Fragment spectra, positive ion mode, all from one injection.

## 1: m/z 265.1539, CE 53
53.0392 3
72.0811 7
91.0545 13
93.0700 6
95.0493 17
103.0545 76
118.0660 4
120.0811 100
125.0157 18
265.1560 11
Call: Ion formula C14H21N2O3+; adduct and structure open. Class: Carboxylic acids and derivatives. Observed at 454 s.
Peak assignments: m/z 72.0811 C4H10N+; m/z 91.0545 C7H7+; m/z 93.0700 C7H9+; m/z 95.0493 C6H7O+; m/z 103.0545 C8H7+; m/z 118.0660 C8H8N+; m/z 120.0811 C8H10N+; m/z 265.1560 precursor

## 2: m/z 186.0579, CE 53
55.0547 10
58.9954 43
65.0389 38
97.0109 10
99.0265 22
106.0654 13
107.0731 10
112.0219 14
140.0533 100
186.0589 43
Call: C8H12NO2S+; most likely C8H11NO2S as [M+H]+. No structure assigned. Class: Azoles. Observed at 474 s.
Peak assignments: m/z 55.0547 C4H7+; m/z 58.9954 C2H3S+; m/z 65.0389 C5H5+; m/z 97.0109 C5H5S+ (C3H7NO2 lost); m/z 99.0265 C5H7S+ (C3H5NO2 lost); m/z 106.0654 C7H8N+ (CH4O2S lost); m/z 112.0219 C5H6NS+ (C3H6O2 lost); m/z 140.0533 C7H10NS+ (CH2O2 lost); m/z 186.0589 precursor

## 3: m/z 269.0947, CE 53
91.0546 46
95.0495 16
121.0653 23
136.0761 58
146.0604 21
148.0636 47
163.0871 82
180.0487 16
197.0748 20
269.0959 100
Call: C12H17N2O3S+; most likely C12H16N2O3S as [M+H]+. No structure assigned. Class: Benzene and substituted derivatives. Observed at 460 s.
Peak assignments: m/z 91.0546 C7H7+; m/z 95.0495 C6H7O+; m/z 121.0653 C8H9O+; m/z 136.0761 C8H10NO+; m/z 146.0604 C9H8NO+; m/z 148.0636 C8H8N2O+•; m/z 163.0871 C9H11N2O+; m/z 180.0487 C9H10NOS+ (C3H7NO2 lost); m/z 197.0748 C9H13N2OS+ (C3H4O2 lost); m/z 269.0959 precursor

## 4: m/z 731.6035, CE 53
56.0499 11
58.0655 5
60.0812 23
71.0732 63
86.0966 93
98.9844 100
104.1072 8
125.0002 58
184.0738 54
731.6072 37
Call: sphingomyelin; SM 36:1;O2; C41H83N2O6P; [M+H]+. Observed at 534 s.
Peak assignments: m/z 56.0499 C3H6N+; m/z 58.0655 C3H8N+; m/z 60.0812 C3H10N+; m/z 86.0966 C5H12N+; m/z 98.9844 H4O4P+; m/z 104.1072 C5H14NO+; m/z 125.0002 C2H6O4P+; m/z 184.0738 C5H15NO4P+; m/z 731.6072 precursor

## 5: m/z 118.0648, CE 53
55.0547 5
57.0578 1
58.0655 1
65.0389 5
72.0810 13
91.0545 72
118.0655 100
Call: Ion formula C8H8N+; adduct and structure open. Observed at 537 s.
Peak assignments: m/z 65.0389 C5H5+ (C3H3N lost); m/z 91.0545 C7H7+ (HCN lost); m/z 118.0655 precursor

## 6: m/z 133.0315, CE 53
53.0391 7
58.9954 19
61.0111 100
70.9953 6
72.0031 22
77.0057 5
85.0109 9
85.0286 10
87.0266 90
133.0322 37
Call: Ion formula C5H9O2S+; adduct and structure open. Observed at 553 s.
Peak assignments: m/z 53.0391 C4H5+ (CH4O2S lost); m/z 58.9954 C2H3S+ (C3H6O2 lost); m/z 61.0111 C2H5S+ (C3H4O2 lost); m/z 70.9953 C3H3S+ (C2H6O2 lost); m/z 77.0057 C2H5OS+ (C3H4O lost); m/z 85.0109 C4H5S+ (CH4O2 lost); m/z 85.0286 C4H5O2+ (CH4S lost); m/z 87.0266 C4H7S+ (CH2O2 lost); m/z 133.0322 precursor

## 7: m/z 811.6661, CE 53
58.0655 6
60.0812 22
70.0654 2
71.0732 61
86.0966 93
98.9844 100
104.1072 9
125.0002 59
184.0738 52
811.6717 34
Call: Level 3: SM 42:3;O2 | C47H91N2O6P | [M+H]+. Only the total of carbons and double bonds is known. Observed at 527 s.
Peak assignments: m/z 58.0655 C3H8N+; m/z 60.0812 C3H10N+; m/z 86.0966 C5H12N+; m/z 98.9844 H4O4P+; m/z 104.1072 C5H14NO+; m/z 125.0002 C2H6O4P+; m/z 184.0738 C5H15NO4P+; m/z 811.6717 precursor

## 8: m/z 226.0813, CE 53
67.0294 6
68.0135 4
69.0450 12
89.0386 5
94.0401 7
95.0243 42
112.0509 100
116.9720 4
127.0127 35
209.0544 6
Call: Ion formula C9H12N3O4+; adduct and structure open. Observed at 467 s.
Peak assignments: m/z 67.0294 C3H3N2+; m/z 68.0135 C3H2NO+; m/z 69.0450 C3H5N2+; m/z 89.0386 C7H5+; m/z 94.0401 C4H4N3+; m/z 95.0243 C4H3N2O+; m/z 112.0509 C4H6N3O+
Candidates for C9H11N3O4 [M+H]+, with the chance of each: 3'-deoxy-3',4'-didehydro-cytidine, Nc1ccn(C2OC(CO)=CC2O)c(=O)n1 (16%); Ancitabine, N=c1ccn2c(n1)OC1C(O)C(CO)OC12 (15%); Nc1ccn(C2CC(O)C(C=O)O2)c(=O)n1 (11%); other (58%)

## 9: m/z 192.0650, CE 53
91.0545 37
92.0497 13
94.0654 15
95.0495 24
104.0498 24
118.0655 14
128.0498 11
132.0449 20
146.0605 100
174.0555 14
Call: Ion formula C10H10NO3+; adduct and structure open. Observed at 517 s.
Peak assignments: m/z 91.0545 C7H7+; m/z 92.0497 C6H6N+; m/z 94.0654 C6H8N+ (C4H2O3 lost); m/z 95.0495 C6H7O+ (C4H3NO2 lost); m/z 104.0498 C7H6N+ (C3H4O3 lost); m/z 118.0655 C8H8N+ (C2H2O3 lost); m/z 128.0498 C9H6N+ (CH2O2 + H2O lost); m/z 132.0449 C8H6NO+ (C2H4O2 lost); m/z 146.0605 C9H8NO+ (CH2O2 lost); m/z 174.0555 C10H8NO2+ (H2O lost)

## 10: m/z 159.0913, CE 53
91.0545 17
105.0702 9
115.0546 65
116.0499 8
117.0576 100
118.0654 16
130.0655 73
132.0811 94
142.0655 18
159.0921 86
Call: C10H11N2+; most likely C10H10N2 as [M+H]+. No structure assigned. Class: Indoles and derivatives. Observed at 537 s.
Peak assignments: m/z 91.0545 C7H7+ (C3H4N2 lost); m/z 105.0702 C8H9+ (C2H2N2 lost); m/z 115.0546 C9H7+ (CH4N2 lost); m/z 116.0499 C8H6N+ (C2H5N lost); m/z 117.0576 C8H7N+•; m/z 118.0654 C8H8N+ (C2H3N lost); m/z 130.0655 C9H8N+ (CH3N lost); m/z 132.0811 C9H10N+ (HCN lost); m/z 142.0655 C10H8N+ (NH3 lost); m/z 159.0921 precursor
Candidates for C10H10N2 [M+H]+, with the chance of each: 1,2,3,4-tetrahydropyrrolo[2,3-b]indole, c1ccc2c3c([nH]c2c1)NCC3 (39%); 3-(aziridin-2-yl)-1H-indole, c1ccc2c(C3CN3)c[nH]c2c1 (10%); 2-(1H-indol-3-yl)ethanimine, N=CCc1c[nH]c2ccccc12 (6%); other (45%)

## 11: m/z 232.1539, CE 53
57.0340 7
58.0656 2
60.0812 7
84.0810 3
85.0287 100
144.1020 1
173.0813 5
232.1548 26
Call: C11H22NO4, seen as [M]+: CAR 4:0. Branching and the place of the chain on the backbone are not determined. Belongs to acylcarnitine. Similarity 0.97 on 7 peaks. Observed at 444 s.
Peak assignments: m/z 57.0340 C3H5O+; m/z 58.0656 C3H8N+; m/z 60.0812 C3H10N+; m/z 84.0810 C5H10N+; m/z 85.0287 C4H5O2+; m/z 144.1020 C7H14NO2+ (C4H8O2 lost); m/z 173.0813 C8H13O4+ (C3H9N lost); m/z 232.1548 precursor

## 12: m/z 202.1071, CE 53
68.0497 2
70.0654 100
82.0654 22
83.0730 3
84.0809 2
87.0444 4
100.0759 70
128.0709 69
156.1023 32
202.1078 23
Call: Ion formula C9H16NO4+; adduct and structure open. Class: Carboxylic acids and derivatives. Observed at 460 s.
Peak assignments: m/z 70.0654 C4H8N+; m/z 82.0654 C5H8N+; m/z 100.0759 C5H10NO+; m/z 128.0709 C6H10NO2+ (C3H6O2 lost); m/z 156.1023 C8H14NO2+ (CH2O2 lost); m/z 202.1078 precursor

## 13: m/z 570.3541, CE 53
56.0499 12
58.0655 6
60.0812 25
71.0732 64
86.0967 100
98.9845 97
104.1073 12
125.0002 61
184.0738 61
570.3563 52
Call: lysophosphatidylcholine; LPC 22:5; C30H52NO7P; [M+H]+. The chain is known only by its carbons and double bonds. Observed at 540 s.
Peak assignments: m/z 56.0499 C3H6N+; m/z 58.0655 C3H8N+; m/z 60.0812 C3H10N+; m/z 86.0967 C5H12N+; m/z 98.9845 H4O4P+; m/z 104.1073 C5H14NO+; m/z 125.0002 C2H6O4P+; m/z 184.0738 C5H15NO4P+; m/z 570.3563 precursor

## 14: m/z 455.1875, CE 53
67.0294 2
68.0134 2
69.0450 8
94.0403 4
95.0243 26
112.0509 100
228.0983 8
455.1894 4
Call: Ion formula C18H27N6O8+; adduct and structure open. Observed at 523 s.
Peak assignments: m/z 69.0450 C3H5N2+; m/z 94.0403 C4H4N3+; m/z 95.0243 C4H3N2O+; m/z 112.0509 C4H6N3O+; m/z 228.0983 C9H14N3O4+; m/z 455.1894 precursor
Candidates for C9H13N3O4 [2M+H]+, with the chance of each: Deoxycytidine, N=c1ccn(C2CC(O)C(CO)O2)c(O)n1 (30%); CC1OC(n2ccc(N)nc2=O)C(O)C1O (24%); CC1OC(n2ccc(N)nc2=O)OC1CO (4%); Pentopyranine-C, N=c1ccn(C2OCC(O)CC2O)c(O)n1 (3%); other (39%)

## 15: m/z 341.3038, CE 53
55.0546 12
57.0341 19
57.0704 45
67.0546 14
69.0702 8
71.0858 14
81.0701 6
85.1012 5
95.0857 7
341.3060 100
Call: Ion formula C21H41O3+; adduct and structure open. Observed at 477 s.
Peak assignments: m/z 55.0546 C4H7+; m/z 57.0341 C3H5O+; m/z 57.0704 C4H9+; m/z 67.0546 C5H7+; m/z 69.0702 C5H9+; m/z 71.0858 C5H11+; m/z 81.0701 C6H9+; m/z 85.1012 C6H13+; m/z 95.0857 C7H11+; m/z 341.3060 precursor

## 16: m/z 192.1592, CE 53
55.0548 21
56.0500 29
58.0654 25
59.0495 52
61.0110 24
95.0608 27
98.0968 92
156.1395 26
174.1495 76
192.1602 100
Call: Level 3: C9H21NO3 | [M+H]+ | Triisopropanolamine or isomer | CC(O)CN(CC(C)O)CC(C)O. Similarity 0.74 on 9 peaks. Observed at 445 s.
Peak assignments: m/z 55.0548 C4H7+; m/z 56.0500 C3H6N+; m/z 58.0654 C3H8N+; m/z 59.0495 C3H7O+; m/z 98.0968 C6H12N+ (C3H10O3 lost); m/z 156.1395 C9H18NO+ (2 H2O lost); m/z 174.1495 C9H20NO2+ (H2O lost); m/z 192.1602 precursor

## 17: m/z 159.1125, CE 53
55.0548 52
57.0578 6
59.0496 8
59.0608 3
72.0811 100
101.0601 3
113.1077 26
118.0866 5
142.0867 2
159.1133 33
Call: C7H15N2O2+; most likely C7H14N2O2 as [M+H]+. No structure assigned. Class: Carboxylic acids and derivatives. Observed at 514 s.
Peak assignments: m/z 55.0548 C4H7+; m/z 59.0496 C3H7O+; m/z 72.0811 C4H10N+ (C3H5NO2 lost); m/z 113.1077 C6H13N2+ (CH2O2 lost); m/z 118.0866 C5H12NO2+ (C2H3N lost); m/z 159.1133 precursor
Candidates for C7H14N2O2 [M+H]+, with the chance of each: C=C(N)NC(C(=O)O)C(C)C (in silico) (22%); other (78%)

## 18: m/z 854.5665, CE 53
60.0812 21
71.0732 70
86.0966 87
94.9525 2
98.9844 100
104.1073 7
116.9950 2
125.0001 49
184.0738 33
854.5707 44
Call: Lipid PC 42:10 (C50H80NO8P, [M+H]+); chains and positions are not fixed. Observed at 491 s.
Peak assignments: m/z 60.0812 C3H10N+; m/z 86.0966 C5H12N+; m/z 98.9844 H4O4P+; m/z 104.1073 C5H14NO+; m/z 125.0001 C2H6O4P+; m/z 184.0738 C5H15NO4P+; m/z 854.5707 precursor

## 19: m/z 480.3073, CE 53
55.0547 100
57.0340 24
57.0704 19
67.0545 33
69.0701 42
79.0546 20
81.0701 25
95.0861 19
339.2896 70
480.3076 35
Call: Lipid: LPE 18:1 (C23H46NO7P, [M+H]+). Observed at 474 s.
Peak assignments: m/z 55.0547 C4H7+; m/z 57.0340 C3H5O+; m/z 57.0704 C4H9+; m/z 67.0545 C5H7+; m/z 69.0701 C5H9+; m/z 79.0546 C6H7+; m/z 81.0701 C6H9+; m/z 95.0861 C7H11+; m/z 339.2896 C21H39O3+; m/z 480.3076 precursor

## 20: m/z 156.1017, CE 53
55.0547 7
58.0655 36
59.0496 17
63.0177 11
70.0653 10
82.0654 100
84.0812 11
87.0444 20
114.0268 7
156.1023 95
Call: Ion formula C8H14NO2+; adduct and structure open. May be an in-source fragment. Observed at 464 s.
Peak assignments: m/z 55.0547 C4H7+; m/z 58.0655 C3H8N+ (C5H6O2 lost); m/z 59.0496 C3H7O+ (C5H7NO lost); m/z 70.0653 C4H8N+ (C4H6O2 lost); m/z 82.0654 C5H8N+ (C3H6O2 lost); m/z 84.0812 C5H10N+ (C3H4O2 lost); m/z 87.0444 C4H7O2+ (C4H7N lost); m/z 156.1023 precursor

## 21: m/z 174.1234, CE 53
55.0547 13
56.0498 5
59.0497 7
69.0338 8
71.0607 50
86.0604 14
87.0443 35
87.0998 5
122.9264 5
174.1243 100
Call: C7H16N3O2+; most likely C7H15N3O2 as [M+H]+. No structure assigned. Observed at 441 s.
Peak assignments: m/z 55.0547 C4H7+; m/z 56.0498 C3H6N+; m/z 59.0497 C3H7O+; m/z 69.0338 C4H5O+; m/z 71.0607 C3H7N2+; m/z 86.0604 C4H8NO+ (C3H8N2O lost); m/z 87.0443 C4H7O2+ (C3H9N3 lost); m/z 174.1243 precursor
Candidates for C7H15N3O2 [M+H]+, with the chance of each: 4-[[amino(dimethylamino)methylidene]amino]butanoic acid, CN(C)C(N)=NCCCC(=O)O (8%); CN=C(NC)NCCCC(=O)O (in silico) (7%); other (85%)

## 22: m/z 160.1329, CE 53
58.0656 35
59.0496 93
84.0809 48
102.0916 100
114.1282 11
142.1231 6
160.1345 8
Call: Ion formula C8H18NO2+; adduct and structure open. Observed at 461 s.
Peak assignments: m/z 58.0656 C3H8N+; m/z 59.0496 C3H7O+; m/z 84.0809 C5H10N+ (C3H8O2 lost); m/z 102.0916 C5H12NO+ (C3H6O lost); m/z 114.1282 C7H16N+ (CH2O2 lost); m/z 142.1231 C8H16NO+ (H2O lost); m/z 160.1345 precursor

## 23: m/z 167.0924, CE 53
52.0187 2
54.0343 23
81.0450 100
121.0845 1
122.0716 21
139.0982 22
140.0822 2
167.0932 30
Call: Ion formula C7H11N4O+; adduct and structure open. Class: Diazines. Observed at 487 s.
Peak assignments: m/z 54.0343 C3H4N+; m/z 81.0450 C4H5N2+ (C3H6N2O lost); m/z 122.0716 C6H8N3+ (CH3NO lost); m/z 139.0982 C6H11N4+ (CO lost); m/z 167.0932 precursor

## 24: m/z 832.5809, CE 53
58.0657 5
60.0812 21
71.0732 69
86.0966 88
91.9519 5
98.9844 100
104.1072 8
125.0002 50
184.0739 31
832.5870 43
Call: Lipid PC 38:4 (C46H84NO8P, [M+Na]+); chains and positions are not fixed. Another ion of the same compound would help confirm this. Observed at 497 s.
Peak assignments: m/z 58.0657 C3H8N+; m/z 60.0812 C3H10N+; m/z 86.0966 C5H12N+; m/z 104.1072 C5H14NO+; m/z 832.5870 precursor

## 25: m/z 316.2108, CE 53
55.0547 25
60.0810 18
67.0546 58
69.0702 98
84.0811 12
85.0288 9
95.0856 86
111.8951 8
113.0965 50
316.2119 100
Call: Ion formula C16H30NO5+; adduct and structure open. Observed at 447 s.
Peak assignments: m/z 55.0547 C4H7+; m/z 60.0810 C3H10N+; m/z 67.0546 C5H7+; m/z 69.0702 C5H9+; m/z 84.0811 C5H10N+; m/z 85.0288 C4H5O2+; m/z 95.0856 C7H11+; m/z 113.0965 C7H13O+; m/z 316.2119 precursor

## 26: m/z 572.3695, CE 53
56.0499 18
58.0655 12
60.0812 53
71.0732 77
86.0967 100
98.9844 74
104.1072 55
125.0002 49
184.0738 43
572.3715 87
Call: Lipid LPC 20:1 (C28H56NO7P, [M+Na]+); chains and positions are not fixed. Another ion of the same compound would help confirm this. Observed at 547 s.
Peak assignments: m/z 56.0499 C3H6N+; m/z 58.0655 C3H8N+; m/z 60.0812 C3H10N+; m/z 86.0967 C5H12N+; m/z 104.1072 C5H14NO+; m/z 572.3715 precursor

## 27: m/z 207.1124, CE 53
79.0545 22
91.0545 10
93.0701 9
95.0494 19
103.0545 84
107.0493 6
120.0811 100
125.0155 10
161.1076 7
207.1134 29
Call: C11H15N2O2+; most likely C11H14N2O2 as [M+H]+. No structure assigned. Class: Carboxylic acids and derivatives. Observed at 480 s.
Peak assignments: m/z 79.0545 C6H7+; m/z 91.0545 C7H7+; m/z 93.0701 C7H9+; m/z 95.0494 C6H7O+; m/z 103.0545 C8H7+; m/z 107.0493 C7H7O+; m/z 120.0811 C8H10N+ (C3H5NO2 lost); m/z 161.1076 C10H13N2+ (CH2O2 lost); m/z 207.1134 precursor
Candidates for C11H14N2O2 [M+H]+, with the chance of each: CC(N)=NC(Cc1ccccc1)C(=O)O (in silico) (17%); other (83%)

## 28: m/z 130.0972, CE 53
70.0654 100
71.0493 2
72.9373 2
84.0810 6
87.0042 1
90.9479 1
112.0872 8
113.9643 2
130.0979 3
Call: C5H12N3O+; most likely C5H11N3O as [M+H]+. No structure assigned. Observed at 521 s.
Peak assignments: m/z 70.0654 C4H8N+ (CH4N2O lost); m/z 112.0872 C5H10N3+ (H2O lost); m/z 130.0979 precursor
Candidates for C5H11N3O [M+H]+, with the chance of each: 4-guanidinobutanal, N=C(N)NCCCC=O (30%); 2-hydroxypyrrolidine-1-carboximidamide, N=C(N)N1CCCC1O (15%); other (55%)

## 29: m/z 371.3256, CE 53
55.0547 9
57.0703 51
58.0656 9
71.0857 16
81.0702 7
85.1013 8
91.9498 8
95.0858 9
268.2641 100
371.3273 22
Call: Putatively Myristamidopropyl betaine (C21H43N2O3, [M]+): CCCCCCCCCCCCCC(=O)NCCC[N+](C)(C)CC(=O)O Chain isomers are possible. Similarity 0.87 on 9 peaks. Observed at 474 s.
Peak assignments: m/z 57.0703 C4H9+; m/z 71.0857 C5H11+; m/z 81.0702 C6H9+; m/z 85.1013 C6H13+; m/z 95.0858 C7H11+; m/z 268.2641 C17H34NO+; m/z 371.3273 precursor

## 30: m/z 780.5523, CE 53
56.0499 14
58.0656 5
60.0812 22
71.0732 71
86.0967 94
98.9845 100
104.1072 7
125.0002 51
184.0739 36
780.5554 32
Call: Ion formula C44H79NO8P+; adduct and structure open. Class: Glycerophospholipids. Observed at 500 s.
Peak assignments: m/z 56.0499 C3H6N+; m/z 58.0656 C3H8N+; m/z 60.0812 C3H10N+; m/z 86.0967 C5H12N+; m/z 98.9845 H4O4P+; m/z 104.1072 C5H14NO+; m/z 125.0002 C2H6O4P+; m/z 184.0739 C5H15NO4P+; m/z 780.5554 precursor

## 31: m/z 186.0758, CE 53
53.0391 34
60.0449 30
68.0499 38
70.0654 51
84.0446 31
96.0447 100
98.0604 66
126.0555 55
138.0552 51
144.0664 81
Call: Ion formula C8H12NO4+; adduct and structure open. Observed at 464 s.
Peak assignments: m/z 53.0391 C4H5+; m/z 60.0449 C2H6NO+; m/z 68.0499 C4H6N+; m/z 70.0654 C4H8N+; m/z 84.0446 C4H6NO+; m/z 96.0447 C5H6NO+ (C3H6O3 lost); m/z 98.0604 C5H8NO+ (C3H4O3 lost); m/z 126.0555 C6H8NO2+ (C2H4O2 lost); m/z 138.0552 C7H8NO2+ (CH4O2 lost); m/z 144.0664 C6H10NO3+ (C2H2O lost)

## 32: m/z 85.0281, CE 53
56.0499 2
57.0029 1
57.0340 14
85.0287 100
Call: Ion formula C4H5O2+; adduct and structure open. May be an in-source fragment. Observed at 514 s.
Peak assignments: m/z 57.0340 C3H5O+ (CO lost); m/z 85.0287 precursor

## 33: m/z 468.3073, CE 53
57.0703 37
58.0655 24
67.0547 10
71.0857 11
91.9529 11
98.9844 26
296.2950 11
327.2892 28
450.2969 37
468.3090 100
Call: Level 3: LPE 17:0 | C22H46NO7P | [M+H]+. Branching and the place of the chain on the backbone are not determined. Observed at 484 s.
Peak assignments: m/z 57.0703 C4H9+; m/z 58.0655 C3H8N+; m/z 67.0547 C5H7+; m/z 71.0857 C5H11+; m/z 98.9844 H4O4P+; m/z 296.2950 C19H38NO+; m/z 327.2892 C20H39O3+; m/z 468.3090 precursor

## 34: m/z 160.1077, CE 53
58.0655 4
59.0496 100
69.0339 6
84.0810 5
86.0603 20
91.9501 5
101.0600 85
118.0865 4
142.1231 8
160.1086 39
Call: C6H14N3O2+; most likely C6H13N3O2 as [M+H]+. No structure assigned. Class: Carboxylic acids and derivatives. Observed at 447 s.
Peak assignments: m/z 58.0655 C3H8N+; m/z 59.0496 C3H7O+; m/z 69.0339 C4H5O+ (C2H9N3O lost); m/z 84.0810 C5H10N+ (CH4N2O2 lost); m/z 86.0603 C4H8NO+ (C2H6N2O lost); m/z 101.0600 C5H9O2+ (CH5N3 lost); m/z 118.0865 C5H12NO2+ (CH2N2 lost); m/z 160.1086 precursor
Candidates for C6H13N3O2 [M+H]+, with the chance of each: Guanidinobutyric acid methyl ester, COC(=O)CCCNC(=N)N (49%); other (51%)

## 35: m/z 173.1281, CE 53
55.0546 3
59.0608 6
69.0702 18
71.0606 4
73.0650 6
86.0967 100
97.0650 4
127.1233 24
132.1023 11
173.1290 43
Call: C8H17N2O2+; most likely C8H16N2O2 as [M+H]+. No structure assigned. Class: Carboxylic acids and derivatives. Observed at 484 s.
Peak assignments: m/z 59.0608 C2H7N2+; m/z 69.0702 C5H9+; m/z 73.0650 C4H9O+; m/z 86.0967 C5H12N+ (C3H5NO2 lost); m/z 127.1233 C7H15N2+ (CH2O2 lost); m/z 132.1023 C6H14NO2+ (C2H3N lost); m/z 173.1290 precursor
Candidates for C8H16N2O2 [M+H]+, with the chance of each: CC(N)=NC(CC(C)C)C(=O)O (in silico) (13%); other (87%)

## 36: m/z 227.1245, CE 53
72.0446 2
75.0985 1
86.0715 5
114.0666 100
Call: Ion formula C8H15N6O2+; adduct and structure open. Observed at 520 s.
Peak assignments: m/z 86.0715 C3H8N3+; m/z 114.0666 C4H8N3O+

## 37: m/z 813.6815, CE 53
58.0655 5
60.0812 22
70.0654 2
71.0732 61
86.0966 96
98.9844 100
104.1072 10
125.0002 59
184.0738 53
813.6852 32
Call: Fragments are those of a sphingomyelin. Mass fits SM 42:2;O2, C47H93N2O6P, as [M+H]+. Observed at 527 s.
Peak assignments: m/z 58.0655 C3H8N+; m/z 60.0812 C3H10N+; m/z 86.0966 C5H12N+; m/z 98.9844 H4O4P+; m/z 104.1072 C5H14NO+; m/z 125.0002 C2H6O4P+; m/z 184.0738 C5H15NO4P+; m/z 813.6852 precursor

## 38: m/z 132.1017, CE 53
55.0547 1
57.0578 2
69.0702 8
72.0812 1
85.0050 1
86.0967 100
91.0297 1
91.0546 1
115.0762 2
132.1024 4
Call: Level 3: C6H13NO2 | [M+H]+ | Leucine or isomer | CC(C)CC(N)C(=O)O. (Organic acids and derivatives / Carboxylic acids and derivatives). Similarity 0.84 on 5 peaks. Observed at 470 s.
Peak assignments: m/z 55.0547 C4H7+ (C2H7NO2 lost); m/z 69.0702 C5H9+ (CH5NO2 lost); m/z 72.0812 C4H10N+ (C2H4O2 lost); m/z 86.0967 C5H12N+ (CH2O2 lost); m/z 132.1024 precursor

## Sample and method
Organism: Rattus norvegicus
MS platform: Thermo Q Exactive Orbitrap
Treatment: vehicle (saline)
Material: serum
Time: 3 weeks treatment
Health: control (group housed)
Sample: chromatography: HILIC; SeQuant ZIC-HILIC (150 x 2.1mm,5um); group: Control
Study: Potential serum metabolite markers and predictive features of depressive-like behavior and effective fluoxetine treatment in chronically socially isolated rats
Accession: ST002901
